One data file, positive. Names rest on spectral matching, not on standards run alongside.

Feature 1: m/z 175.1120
175.112 (100, precursor), 160.089 (5, C11H12O+•), 158.082 (6), 157.102 (17, C12H13+ loss of H2O), 147.117 (13, C11H15+ loss of CO), 147.081 (9, C10H11O+ loss of C2H4), 142.078 (9, C11H10+•), 134.105 (5), 133.102 (32, C10H13+ loss of C2H2O), 133.066 (5, C9H9O+ loss of C3H6), 131.086 (6, C10H11+ loss of C2H4O), 129.070 (4, C10H9+ loss of C2H6O), 119.086 (24, C9H11+ loss of C3H4O), 106.074 (5), 105.070 (38, C8H9+ loss of C4H6O), 91.055 (8, C7H7+ loss of C5H8O), 81.071 (4, C6H9+ loss of C6H6O), 79.055 (4, C6H7+ loss of C6H8O)
-> The ion is C12H15O+. (p = 1.00). Elutes at 9.5 min.

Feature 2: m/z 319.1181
302.110 (4), 301.108 (18), 284.222 (5), 273.112 (15), 265.180 (4), 241.086 (5), 213.091 (5, C14H13O2+), 181.065 (7), 178.059 (11), 177.055 (100, C10H9O3+), 152.043 (7), 151.040 (73, C8H7O3+), 150.063 (6), 149.060 (47, C9H9O2+), 137.060 (7, C8H9O2+), 107.086 (4, C8H11+), 91.055 (5, C7H7+), 81.071 (7, C6H9+)
-> Ion C17H19O6+, likely [M+H]+ of C17H18O6; structure open. (p = 0.99). Elutes at 9.5 min.
Candidates for C17H18O6 [M+H]+, with the chance of each: 11% COc1cc(C(=O)C(CO)c2ccc(O)c(OC)c2)ccc1O; 11% Erone, COc1cc(C(=O)C(CO)Oc2ccccc2OC)ccc1O; 4% COc1ccc(C(=O)C(O)Cc2ccc(O)c(OC)c2)c(O)c1; 74% other

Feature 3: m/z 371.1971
371.200 (7, precursor), 266.159 (8), 265.155 (51, C14H21N2O3+), 219.149 (2), 176.045 (3), 121.085 (9), 120.081 (100, C8H10N+), 118.087 (3), 108.053 (3), 107.050 (48, C7H7O+), 72.082 (4)
-> Ion C21H27N2O4+, likely [M+H]+ of C21H26N2O4; structure open. Likely class: Carboxylic acids and derivatives. (p = 1.00). Elutes at 9.4 min.

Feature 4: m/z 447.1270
447.126 (10, precursor), 285.133 (82), 284.130 (31), 151.076 (5, C9H11O2+), 148.048 (63), 147.045 (100, C9H7O2+), 137.059 (5, C8H9O2+), 127.039 (6, C6H7O3+), 122.069 (17), 121.065 (38, C8H9O+), 119.050 (11, C8H7O+), 107.050 (19, C7H7O+), 103.040 (5, C4H7O3+), 97.029 (11, C5H5O2+), 91.055 (5, C7H7+), 85.029 (15, C4H5O2+), 70.066 (5), 69.034 (5, C4H5O+)
-> The ion is C20H24NaO10+. This ion alone may not settle the call. (p = 0.95). Elutes at 9.4 min.

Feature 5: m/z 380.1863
380.186 (21, precursor), 275.148 (7), 274.145 (29, C16H20NO3+), 169.106 (3), 168.102 (26, C9H14NO2+), 108.081 (11, C7H10N+), 108.053 (8), 107.050 (100, C7H7O+)
-> The ion is C23H26NO4+. (p = 0.94). Elutes at 9.3 min.

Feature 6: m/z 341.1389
341.142 (16, precursor), 324.124 (15), 311.129 (9, C19H19O4+ loss of CH2O), 309.112 (13), 264.103 (5), 205.098 (25), 188.071 (25), 187.076 (11, C12H11O2+), 175.076 (19, C11H11O2+), 161.060 (20, C10H9O2+), 146.060 (8), 138.063 (10), 137.060 (100, C8H9O2+), 133.065 (7, C9H9O+), 130.066 (24), 105.070 (7, C8H9+), 91.055 (4), 70.066 (5)
-> The ion is C20H21O5+. (p = 0.93). Elutes at 9.5 min.

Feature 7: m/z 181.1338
181.134 (52, precursor), 164.107 (16), 164.071 (37), 163.076 (17), 139.123 (39, C8H15N2+ loss of C2H2O), 137.060 (28), 136.076 (44, C8H10NO+ loss of C2H7N), 135.081 (44, C9H11O+ loss of CH6N2), 130.978 (16), 122.097 (100, C8H12N+ loss of C2H5NO), 122.061 (23, C7H8NO+ loss of C3H9N), 121.102 (24, C9H13+ loss of CH4N2O), 121.065 (40, C8H9O+ loss of C2H8N2), 114.092 (56, C6H12NO+ loss of C4H5N), 93.071 (28, C7H9+ loss of C3H8N2O), 91.055 (21, C7H7+ loss of C3H10N2O), 79.055 (16, C6H7+), 72.082 (72, C4H10N+)
-> Ion C10H17N2O+, likely [M+H]+ of C10H16N2O; structure open. (p = 0.92). Elutes at 9.5 min.
Candidates for C10H16N2O [M+H]+, with the chance of each: 14% CC(=O)NCCCCn1cccc1 (in silico); 86% other

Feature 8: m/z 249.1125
249.113 (100, precursor), 231.102 (6, C14H15O3+ loss of H2O), 204.079 (12, C12H12O3+•), 203.071 (5, C12H11O3+ loss of C2H6O), 189.092 (9, C12H13O2+ loss of C2H4O2), 188.080 (4), 187.076 (17, C12H11O2+ loss of C2H6O2), 171.081 (6, C12H11O+ loss of C2H6O3), 170.073 (6, C12H10O+•), 161.097 (5, C11H13O+ loss of C3H4O3), 160.084 (4), 159.081 (24, C11H11O+ loss of C3H6O3), 157.065 (6, C11H9O+ loss of C3H8O3), 144.058 (6, C10H8O+•), 141.070 (4, C11H9+), 131.086 (15, C10H11+), 129.071 (13, C10H9+), 128.063 (5, C10H8+•)
-> The ion is C14H17O4+. (p = 1.00). Elutes at 9.5 min.

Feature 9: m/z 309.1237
309.125 (28, precursor), 237.111 (19), 236.108 (100, C16H14NO+ loss of C2H3NO2), 235.099 (12), 234.092 (21, C16H12NO+ loss of C2H5NO2), 223.095 (4), 222.092 (25, C15H12NO+ loss of C3H5NO2), 221.084 (3), 220.076 (2, C15H10NO+ loss of C3H7NO2), 219.101 (2), 218.097 (8, C16H12N+ loss of C2H5NO3), 188.071 (2, C11H10NO2+), 159.092 (7, C10H11N2+ tryptophan immonium), 146.061 (3, C9H8NO+), 130.065 (2, C9H8N+ indolylmethyl (quinolinium)), 122.061 (3, C7H8NO+), 107.050 (7, C7H7O+), 74.025 (3, C2H4NO2+)
-> C18H16N2O3, seen as [M+H]+. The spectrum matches 1-(4-hydroxyphenyl)-2,3,4,9-tetrahydro-1H-beta-carboline-3-carboxylic acid, O=C(O)C1Cc2c([nH]c3ccccc23)C(c2ccc(O)cc2)N1 (MSI level 2). Regioisomers cannot be ruled out by MS2. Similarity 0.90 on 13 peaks. Elutes at 9.5 min.

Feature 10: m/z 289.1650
253.144 (82), 249.074 (25), 244.117 (27), 235.134 (100, C14H19O3+ loss of 3 H2O), 217.123 (55, C14H17O2+ loss of H8O4), 189.128 (27, C13H17O+), 175.112 (26, C12H15O+), 147.117 (35, C11H15+), 121.065 (60, C8H9O+), 109.066 (48, C7H9O+), 107.050 (36, C7H7O+), 97.066 (36, C6H9O+), 95.086 (49, C7H11+), 93.071 (40, C7H9+), 83.050 (26, C5H7O+), 81.071 (40, C6H9+), 81.034 (26, C5H5O+), 71.050 (25, C4H7O+)
-> Ion C14H25O6+, likely [M+H]+ of C14H24O6; structure open. (p = 0.93). Elutes at 9.3 min.
Candidates for C14H24O6 [M+H]+, with the chance of each: 26% 3,10-dihydroxy-4,9-dimethyldodec-6-enedioic acid, CC(CC=CCC(C)C(O)CC(=O)O)C(O)CC(=O)O; 74% other

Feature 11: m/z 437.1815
437.184 (8, precursor), 420.174 (19), 419.171 (50, C22H27O8+ loss of H2O), 401.161 (17, C22H25O7+ loss of 2 H2O), 265.108 (17, C14H17O5+), 219.102 (8), 209.081 (42, C11H13O4+), 193.086 (7, C11H13O3+), 187.076 (9, C12H11O2+), 182.054 (12), 181.050 (100, C9H9O4+), 177.055 (29, C10H9O3+), 167.071 (51, C9H11O3+), 161.060 (13, C10H9O2+), 159.081 (8, C11H11O+), 149.060 (9, C9H9O2+), 107.050 (9, C7H7O+), 55.019 (16, C3H3O+)
-> Ion C22H29O9+, likely [M+H]+ of C22H28O9; structure open. (p = 1.00). Elutes at 9.4 min.
Candidates for C22H28O9 [M+H]+, with the chance of each: 14% COc1cc(CC(CO)C(CO)C(=O)c2cc(OC)c(O)c(OC)c2)cc(OC)c1O (in silico); 6% COc1cc(C2OC(c3cc(OC)c(O)c(OC)c3)C(CO)C2CO)cc(OC)c1O; 80% other

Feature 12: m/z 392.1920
347.112 (9), 289.092 (16), 272.085 (17), 271.082 (100), 253.071 (24), 150.027 (32), 149.024 (55, C8H5O3+), 145.050 (100, C6H9O4+), 137.060 (14, C8H9O2+), 128.043 (10), 127.039 (72, C6H7O3+), 109.029 (68, C6H5O2+), 99.045 (20, C5H7O2+), 97.029 (14, C5H5O2+), 85.029 (60, C4H5O2+), 81.034 (17, C5H5O+), 69.071 (33, C5H9+), 69.034 (10, C4H5O+)
-> Ion C17H30NO9+, likely [M+NH4]+ of C17H26O9; structure open. (p = 0.96). Elutes at 9.5 min.

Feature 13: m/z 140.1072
140.107 (100, precursor), 123.117 (5), 123.081 (10, C8H11O+ loss of NH3), 123.056 (2), 122.097 (11, C8H12N+ loss of H2O), 122.061 (3), 112.077 (10, C6H10NO+ loss of C2H4), 111.068 (10), 110.061 (2, C6H8NO+ loss of C2H6), 95.086 (12, C7H11+ loss of CH3NO), 95.050 (2, C6H7O+ loss of C2H7N), 84.045 (2, C4H6NO+ loss of C4H8), 81.071 (5, C6H9+ loss of C2H5NO), 71.050 (2, C4H7O+ loss of C4H7N), 69.071 (2, C5H9+ loss of C3H5NO), 69.034 (3, C4H5O+ loss of C4H9N), 67.055 (4, C5H7+ loss of C3H7NO), 59.050 (3, C3H7O+ loss of C5H7N)
-> The ion is C8H14NO+. (p = 0.99). Elutes at 9.5 min.

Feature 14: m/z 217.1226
217.123 (82, precursor), 200.115 (10), 199.112 (43, C14H15O+ loss of H2O), 189.128 (16, C13H17O+ loss of CO), 181.102 (8, C14H13+ loss of 2 H2O), 175.112 (16, C12H15O+ loss of C2H2O), 171.117 (23, C13H15+ loss of CH2O2), 157.102 (19, C12H13+ loss of C2H4O2), 143.086 (12, C11H11+ loss of C3H6O2), 135.044 (8, C8H7O2+ loss of C6H10), 127.076 (24, C7H11O2+ loss of C7H6), 122.068 (11), 121.065 (100, C8H9O+ loss of C6H8O), 109.065 (43, C7H9O+), 105.071 (11, C8H9+), 93.071 (11, C7H9+), 81.071 (49, C6H9+), 79.055 (16, C6H7+)
-> The ion is C14H17O2+. (p = 0.99). Elutes at 9.5 min.

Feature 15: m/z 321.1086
303.099 (6, C15H15N2O5+ loss of H2O), 275.103 (13, C14H15N2O4+ loss of CH2O2), 216.085 (13), 215.082 (100, C12H11N2O2+), 207.066 (37, C11H11O4+), 188.071 (9, C11H10NO2+), 178.087 (10, C10H12NO2+), 175.040 (22, C10H7O3+), 170.080 (8), 169.077 (55, C11H9N2+), 159.092 (13, C10H11N2+), 147.045 (8, C9H7O2+), 130.066 (17, C9H8N+), 119.050 (7, C8H7O+), 116.107 (6), 108.053 (5), 107.050 (67, C7H7O+), 98.097 (13, C6H12N+)
-> Ion C15H17N2O6+, likely [M+H]+ of C15H16N2O6; structure open. Likely class: Carboxylic acids and derivatives. (p = 1.00). Elutes at 9.4 min.
Candidates for C15H16N2O6 [M+H]+, with the chance of each: 14% O=C(O)CC(NC(Cc1c[nH]c2ccccc12)C(=O)O)C(=O)O; 8% O=C(O)CC(O)C(=O)NC(Cc1c[nH]c2ccccc12)C(=O)O (in silico); 78% other

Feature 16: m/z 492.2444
209.154 (58, C13H21O2+), 192.147 (18), 191.144 (100, C13H19O+), 173.133 (43, C13H17+), 149.133 (20, C11H17+), 137.060 (20, C8H9O2+), 133.102 (83, C10H13+), 127.040 (38, C6H7O3+), 121.102 (18, C9H13+), 109.102 (22, C8H13+), 109.065 (42, C7H9O+), 109.029 (19, C6H5O2+), 107.086 (34, C8H11+), 105.019 (22, C3H5O4+), 97.029 (18, C5H5O2+), 95.050 (33, C6H7O+), 85.029 (47, C4H5O2+), 81.071 (20, C6H9+)
-> Ion C22H38NO11+, likely [M+NH4]+ of C22H34O11; structure open. (p = 0.99). Elutes at 9.5 min.

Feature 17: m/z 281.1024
281.103 (100, precursor), 263.172 (9), 253.108 (21, C13H17O5+ loss of CO), 251.092 (37, C13H15O5+ loss of CH2O), 249.076 (10), 221.081 (32), 193.086 (19, C11H13O3+ loss of C3H4O3), 189.055 (16, C11H9O3+ loss of C3H8O3), 181.050 (33, C9H9O4+), 167.071 (15, C9H11O3+), 163.075 (12, C10H11O2+), 161.060 (17, C10H9O2+), 147.044 (17, C9H7O2+), 133.066 (11, C9H9O+), 109.029 (12, C6H5O2+), 91.055 (10, C7H7+), 81.034 (11, C5H5O+), 69.034 (9, C4H5O+)
-> The ion is C14H17O6+. (p = 0.99). Elutes at 9.5 min.
Candidates for C14H16O6 [M+H]+, with the chance of each: 7% COC(=O)C1=C2COCC2C2=C(COC2)C1C(=O)OC; 5% Zhepeiresinol, COc1cc(C2OCC3C(=O)OCC32)cc(OC)c1O; 88% other

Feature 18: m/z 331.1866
331.186 (24, precursor), 313.176 (28), 295.166 (41, C15H23N2O4+ loss of 2 H2O), 203.128 (17, C10H19O4+), 188.108 (24, C12H14NO+), 184.134 (47, C10H18NO2+), 147.077 (39, C5H11N2O3+), 137.060 (21, C8H9O2+), 130.050 (93, C5H8NO3+), 129.066 (60, C5H9N2O2+), 121.102 (25, C9H13+), 107.050 (72, C7H7O+), 102.056 (20, C4H8NO2+), 101.071 (17, C4H9N2O+), 98.985 (37), 84.045 (100, C4H6NO+), 83.061 (42, C4H7N2+), 81.071 (16, C6H9+)
-> Ion C15H27N2O6+, likely [M+H]+ of C15H26N2O6; structure open. Likely class: Carboxylic acids and derivatives. (p = 1.00). Elutes at 9.5 min.
Candidates for C15H26N2O6 [M+H]+, with the chance of each: 12% NC(=O)CCC(NC(=O)CCCCCCCCC(=O)O)C(=O)O (in silico); 88% other

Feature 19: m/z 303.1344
303.134 (25, precursor), 285.124 (39, C16H17N2O3+ loss of H2O), 258.133 (24), 257.129 (100, C15H17N2O2+ loss of CH2O2), 243.115 (13, C14H15N2O2+ loss of C2H4O2), 240.103 (11, C15H14NO2+ loss of CH5NO2), 229.134 (17, C14H17N2O+ loss of C2H2O3), 215.118 (9), 212.108 (34, C14H14NO+ loss of C2H5NO3), 150.055 (28, C8H8NO2+), 148.040 (13, C8H6NO2+), 138.092 (41, C8H12NO+), 136.076 (73, C8H10NO+), 123.063 (9), 122.061 (100, C7H8NO+), 107.050 (23, C7H7O+), 94.066 (11, C6H8N+), 67.055 (10, C5H7+)
-> Ion C16H19N2O4+, likely [M+H]+ of C16H18N2O4; structure open. (p = 0.95). Elutes at 9.3 min.

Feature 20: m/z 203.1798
203.180 (100, precursor), 161.133 (13, C12H17+ loss of C3H6), 148.120 (11), 147.117 (57, C11H15+ loss of C4H8), 133.102 (28, C10H13+ loss of C5H10), 126.055 (7), 123.117 (26, C9H15+ loss of C6H8), 121.102 (25, C9H13+ loss of C6H10), 119.086 (39, C9H11+ loss of C6H12), 109.102 (43, C8H13+ loss of C7H10), 107.086 (19, C8H11+ loss of C7H12), 105.071 (36, C8H9+ loss of C7H14), 95.086 (45, C7H11+), 93.071 (12, C7H9+), 84.045 (8), 81.071 (22, C6H9+), 69.071 (9, C5H9+), 67.055 (9, C5H7+)
-> The ion is C15H23+. (p = 1.00). Elutes at 9.5 min.

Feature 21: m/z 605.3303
605.331 (20, precursor), 500.288 (9, C26H38N5O5+), 413.255 (11, C22H37O7+), 380.165 (6), 379.162 (30, C17H23N4O6+), 274.120 (8, C14H16N3O3+), 257.092 (5), 227.176 (7, C12H23N2O2+), 199.181 (16, C11H23N2O+), 170.060 (10, C11H8NO+), 160.096 (9), 159.092 (100, C10H11N2+), 156.082 (4, C11H10N+), 141.102 (6, C7H13N2O+), 132.081 (14, C9H10N+), 130.066 (21, C9H8N+), 87.100 (5), 86.097 (78, C5H12N+)
-> Ion C29H45N6O8+, likely [M+H]+ of C29H44N6O8; structure open. (p = 1.00). Elutes at 9.4 min.

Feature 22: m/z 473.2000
473.201 (100, precursor), 411.200 (2, C19H32NaO8+ loss of CH2O3), 312.151 (2), 311.147 (25, C14H24NaO6+), 293.136 (2), 251.128 (1), 249.147 (7, C13H22NaO3+), 204.056 (1), 203.053 (8, C6H12NaO6+)
-> Ion C20H34NaO11+, likely [M+Na]+ of C20H34O11; structure open. (p = 0.99). Elutes at 9.5 min.

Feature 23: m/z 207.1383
207.139 (43, precursor), 189.128 (20, C13H17O+ loss of H2O), 162.136 (10), 161.133 (44, C12H17+ loss of CH2O2), 148.121 (19), 147.117 (100, C11H15+ loss of C2H4O2), 145.102 (10, C11H13+ loss of C2H6O2), 133.102 (13, C10H13+ loss of C3H6O2), 119.086 (39, C9H11+ loss of C4H8O2), 107.086 (47, C8H11+), 105.071 (53, C8H9+), 99.045 (12, C5H7O2+), 95.086 (15, C7H11+), 93.071 (31, C7H9+), 91.055 (14, C7H7+), 81.071 (16, C6H9+), 79.055 (14, C6H7+), 73.066 (10, C4H9O+)
-> The ion is C13H19O2+. (p = 1.00). Elutes at 9.5 min.

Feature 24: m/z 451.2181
289.165 (32, C14H25O6+), 271.155 (26, C14H23O5+), 254.147 (16), 253.144 (100, C14H21O4+), 235.133 (58, C14H19O3+), 217.123 (49, C14H17O2+), 211.133 (18, C12H19O3+), 199.112 (17, C14H15O+), 193.123 (25, C12H17O2+), 175.112 (20, C12H15O+), 169.123 (15, C10H17O2+), 147.117 (26, C11H15+), 121.065 (48, C8H9O+), 109.065 (16, C7H9O+), 97.065 (15, C6H9O+), 95.086 (25, C7H11+), 93.071 (23, C7H9+), 81.071 (22, C6H9+)
-> Ion C20H35O11+, likely [M+H]+ of C20H34O11; structure open. (p = 0.98). Elutes at 9.5 min.
Candidates for C20H34O11 [M+H]+, with the chance of each: 24% CC(CC=CCC(C)C(CC(=O)O)OC1OC(CO)C(O)C(O)C1O)C(O)CC(=O)O; 76% other

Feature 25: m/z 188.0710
188.071 (33, precursor), 171.044 (20, C11H7O2+ loss of NH3), 170.082 (8), 170.060 (11, C11H8NO+ loss of H2O), 155.061 (10), 147.064 (6), 146.060 (52, C9H8NO+ loss of C2H2O), 145.065 (100, C10H9O+ loss of HNCO), 144.081 (14, C10H10N+ loss of CO2), 129.070 (6, C10H9+ loss of CHNO2), 125.096 (10), 118.066 (23, C8H8N+ loss of C3H2O2), 117.070 (50, C9H9+ loss of C2HNO2), 115.055 (18, C9H7+ loss of C2H3NO2), 103.055 (15, C8H7+ loss of C3H3NO2), 97.102 (9), 91.055 (7, C7H7+ loss of C4H3NO2), 81.034 (17, C5H5O+)
-> The ion is C11H10NO2+. (p = 0.98). Elutes at 9.4 min.

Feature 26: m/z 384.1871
278.143 (6), 249.061 (22), 232.054 (6), 231.050 (32), 213.040 (8), 159.029 (17, C6H7O5+), 145.050 (29, C6H9O4+), 128.043 (7), 127.040 (81, C6H7O3+), 109.029 (33, C6H5O2+), 105.019 (96, C3H5O4+), 99.045 (14, C5H7O2+), 97.029 (36, C5H5O2+), 87.008 (35, C3H3O3+), 85.029 (100, C4H5O2+), 81.034 (20, C5H5O+), 73.029 (10, C3H5O2+), 69.034 (27, C4H5O+)
-> Ion C15H30NO10+, likely [M+NH4]+ of C15H26O10; structure open. Likely class: Organooxygen compounds. (p = 0.98). Elutes at 9.4 min.
Candidates for C15H26O10 [M+NH4]+, with the chance of each: 19% CCCCOCCOC1OC(COC(=O)CC(=O)O)C(O)C(O)C1O (in silico); 81% other

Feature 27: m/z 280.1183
280.119 (12, precursor), 262.108 (7, C14H16NO4+ loss of H2O), 150.027 (5), 149.064 (4), 149.023 (6), 148.061 (64, C5H10NO4+), 133.065 (13, C9H9O+), 131.054 (7), 130.050 (100, C5H8NO3+), 120.081 (7), 106.074 (9), 105.071 (92, C8H9+), 102.056 (34, C4H8NO2+), 98.061 (5), 91.055 (10, C7H7+ benzyl/tropylium), 84.045 (63, C4H6NO+), 81.071 (4), 79.055 (5, C6H7+)
-> Level 2: C14H17NO5 | [M+H]+ | c1ccc(CCC(=O)NC(CCC(=O)O)C(=O)O)cc1. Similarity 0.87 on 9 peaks. Elutes at 9.5 min.

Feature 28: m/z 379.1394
361.129 (8, C19H21O7+ loss of H2O), 334.138 (10), 333.134 (27, C18H21O6+ loss of CH2O2), 301.108 (7, C17H17O5+ loss of C2H6O3), 273.113 (4, C16H17O4+), 241.086 (5), 208.069 (15), 207.066 (100, C11H11O4+), 182.054 (11), 181.085 (6), 181.050 (88, C9H9O4+), 180.074 (5), 179.071 (39, C10H11O3+), 167.071 (12, C9H11O3+), 151.076 (4, C9H11O2+), 121.065 (5, C8H9O+), 107.050 (9, C7H7O+), 91.055 (4)
-> Ion C19H23O8+, likely [M+H]+ of C19H22O8; structure open. (p = 0.94). Elutes at 9.4 min.
Candidates for C19H22O8 [M+H]+, with the chance of each: 18% COc1cc(C(=O)C(CO)c2cc(OC)c(O)c(OC)c2)cc(OC)c1O; 7% COc1cc(C(=O)C(CO)Oc2c(OC)cccc2OC)cc(OC)c1O; 75% other

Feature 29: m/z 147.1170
147.117 (100, precursor), 145.102 (4), 123.965 (4), 120.089 (9), 119.086 (58, C9H11+ loss of C2H4), 119.050 (15), 117.070 (5, C9H9+ loss of C2H6), 107.086 (3, C8H11+ loss of C3H4), 107.050 (4), 106.074 (8), 105.071 (66, C8H9+ loss of C3H6), 102.092 (4), 92.058 (3), 91.055 (31, C7H7+ loss of C4H8), 84.045 (9), 79.055 (3, C6H7+ loss of C5H8), 69.071 (10, C5H9+ loss of C6H6), 55.055 (5, C4H7+ loss of C7H8)
-> The ion is C11H15+. (p = 1.00). Elutes at 9.5 min.

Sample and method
Sample origin: Cyrtopodium glutiniferum
MS platform: Q Exactive Plus
Preparation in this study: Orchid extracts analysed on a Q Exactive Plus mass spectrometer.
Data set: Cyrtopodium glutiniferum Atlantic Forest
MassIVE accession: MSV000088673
